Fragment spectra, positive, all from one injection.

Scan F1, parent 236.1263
83.049 4 C5H7O+
109.064 4 C7H9O+
110.059 9 C6H8NO+
111.043 13 C6H7O2+
113.059 94 C6H9O2+
128.069 28 C6H10NO2+
161.058 4 C10H9O2+ loss of C3H9NO
163.074 5 C10H11O2+ loss of C3H7NO
173.095 13 C12H13O+ loss of CH5NO2
191.105 14 C12H15O2+ loss of CH3NO
218.116 19 C13H16NO2+ loss of H2O
236.126 100 C13H18NO3+ precursor
Annotation: The ion is C13H18NO3+. Observed at 2.5 min.

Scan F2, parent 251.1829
99.043 5 C5H7O2+
99.080 10 C6H11O+
113.059 13 C6H9O2+
115.074 7 C6H11O2+
117.090 100 C6H13O2+
175.131 13 C9H19O3+ loss of C3H8O2
251.183 15 C12H27O5+ precursor
Annotation: Ion C12H27O5+, likely [M+H]+ of C12H26O5; structure open. Likely class: Organooxygen compounds. Observed at 2.3 min.
Candidates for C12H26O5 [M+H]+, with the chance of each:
- CC(O)COCC(C)OC(C)COCC(C)O (29%)
- Tetrapropylene glycol, CC(O)COC(C)COC(C)COC(C)CO (18%)
- CC(O)COC(C)COCC(C)OCC(C)O (17%)
- 1-[2-[2-(2-hydroxypropoxy)propoxy]propoxy]propan-2-ol, CC(O)COCC(C)OCC(C)OCC(C)O (9%)
- 3-[3-[3-(3-hydroxypropoxy)propoxy]propoxy]propan-1-ol, OCCCOCCCOCCCOCCCO (9%)
- not listed (18%)

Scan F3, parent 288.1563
120.080 4 C8H10N+
122.059 2 C7H8NO+
133.087 3
134.059 2 C8H8NO+
146.095 3 C10H12N+
151.098 5 C9H13NO+•
164.106 6 C10H14NO+
210.090 2 C14H12NO+ loss of C3H10O2
212.105 38 C14H14NO+ loss of C3H8O2
226.121 9 C15H16NO+ loss of C2H6O2
243.123 24 C15H17NO2+•
244.131 2 C15H18NO2+ loss of C2H4O
260.162 3 C16H22NO2+ loss of CO
270.146 23 C17H20NO2+ loss of H2O
288.157 100 C17H22NO3+ precursor
Annotation: Ion C17H22NO3+, likely [M+H]+ of C17H21NO3; structure open. Likely class: Benzene and substituted derivatives. Observed at 2.7 min.

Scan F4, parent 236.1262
113.059 100 C6H9O2+
218.116 11 C13H16NO2+ loss of H2O
236.126 13 C13H18NO3+ precursor
Annotation: Ion C13H18NO3+, likely [M+H]+ of C13H17NO3; structure open. Observed at 2.4 min.

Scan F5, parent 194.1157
87.043 8 C4H7O2+
119.072 5
134.095 38 C9H12N+ loss of C2H4O2
152.106 100 C9H14NO+ loss of C2H2O
176.105 9 C11H14NO+ loss of H2O
194.116 11 C11H16NO2+ precursor
Annotation: The ion is C11H16NO2+. Observed at 2.6 min.

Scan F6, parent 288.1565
105.033 3 C7H5O+
106.064 2 C7H8N+
107.048 21 C7H7O+
120.080 10 C8H10N+
132.080 6 C9H10N+
138.090 24 C8H12NO+
150.090 26 C9H12NO+
151.038 55 C8H7O3+
156.010 2
157.014 2
164.106 5 C10H14NO+
181.108 5
182.116 29 C10H16NO2+
212.105 11 C14H14NO+ loss of C3H8O2
226.121 3 C15H16NO+ loss of C2H6O2
228.100 3 C14H14NO2+ loss of C3H8O
243.123 8 C15H17NO2+•
252.100 8
255.123 6 C16H17NO2+•
270.110 6
270.146 12 C17H20NO2+ loss of H2O
288.156 100 C17H22NO3+ precursor
Annotation: Ion C17H22NO3+, likely [M+H]+ of C17H21NO3; structure open. Observed at 2.4 min.

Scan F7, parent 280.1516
113.059 100 C6H9O2+
149.082 5
150.090 7 C9H12NO+
194.116 22 C11H16NO2+ loss of C4H6O2
280.151 15 C15H22NO4+ precursor
Annotation: The ion is C15H22NO4+. Observed at 2.5 min.

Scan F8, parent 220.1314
85.064 1 C5H9O+
107.072 1
108.080 1 C7H10N+
118.064 1 C8H8N+
120.080 1 C8H10N+
132.080 6 C9H10N+ loss of C4H8O2
144.079 2 C10H10N+ loss of C3H8O2
146.095 4 C10H12N+ loss of C3H6O2
174.126 10 C12H16N+ loss of CH2O2
202.121 24 C13H16NO+ loss of H2O
220.131 100 C13H18NO2+ precursor
Annotation: Ion C13H18NO2+, likely [M+H]+ of C13H17NO2; structure open. Observed at 2.6 min.

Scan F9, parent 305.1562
81.069 23 C6H9+
89.059 31 C4H9O2+
109.064 23 C7H9O+
113.059 84 C6H9O2+
127.074 29 C7H11O2+
133.085 10 C6H13O3+
151.095 21 C6H15O4+
153.090 16 C9H13O2+
169.085 5 C9H13O3+
181.084 52
199.095 100 C10H15O4+
243.121 6 C12H19O5+ loss of C2H6O2
287.099 7
287.146 78 C14H23O6+ loss of H2O
Annotation: Ion formula probably C14H25O7+. Observed at 2.6 min.

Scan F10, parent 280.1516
86.059 5 C4H8NO+
100.075 18 C5H10NO+
124.075 4 C7H10NO+
126.090 3 C7H12NO+
136.074 10 C8H10NO+
144.101 6 C7H14NO2+
150.090 5 C9H12NO+
154.085 14 C8H12NO2+
172.095 11 C8H14NO3+
173.094 6 C12H13O+
191.105 3 C12H15O2+ loss of C3H7NO2
206.116 3 C12H16NO2+ loss of C3H6O2
262.141 57 C15H20NO3+ loss of H2O
280.152 100 C15H22NO4+ precursor
Annotation: The ion is C15H22NO4+. Observed at 2.4 min.

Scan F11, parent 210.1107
87.043 10 C4H7O2+
123.067 5
150.090 29 C9H12NO+ loss of C2H4O2
168.100 100 C9H14NO2+ loss of C2H2O
192.100 9 C11H14NO2+ loss of H2O
210.111 10 C11H16NO3+ precursor
Annotation: Ion C11H16NO3+, likely [M+H]+ of C11H15NO3; structure open. Observed at 2.4 min.

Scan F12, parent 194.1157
109.064 4 C7H9O+ loss of C4H7NO
120.080 5 C8H10N+ loss of C3H6O2
132.080 5 C9H10N+ loss of C2H6O2
133.087 7
134.095 14 C9H12N+ loss of C2H4O2
135.043 24
146.095 5 C10H12N+ loss of CH4O2
148.111 10 C10H14N+ loss of CH2O2
150.090 7 C9H12NO+ loss of C2H4O
152.106 19 C9H14NO+ loss of C2H2O
158.095 6 C11H12N+ loss of 2 H2O
162.054 8
176.105 100 C11H14NO+ loss of H2O
194.116 76 C11H16NO2+ precursor
Annotation: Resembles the [M+H]+ spectrum of 5-acetyl-2,6-dimethyl-2,3-dihydro-1H-pyridin-4-one (CC(=O)C1=C(C)NC(C)CC1=O, m/z 168.1019); the precursor differs by +C2H2. That gives C11H15NO2 ([M+H]+). Treat the relationship as a lead only. Observed at 2.7 min.

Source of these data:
Species: Homo sapiens
Acquired on: Q Exactive
Extract: methanol-water (1:1)
Material: tooth powder
Clinical group: no disease reported
Method: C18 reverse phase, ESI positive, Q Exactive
Data set: phase2 1000 teeth
Tags: Teeth, Stains
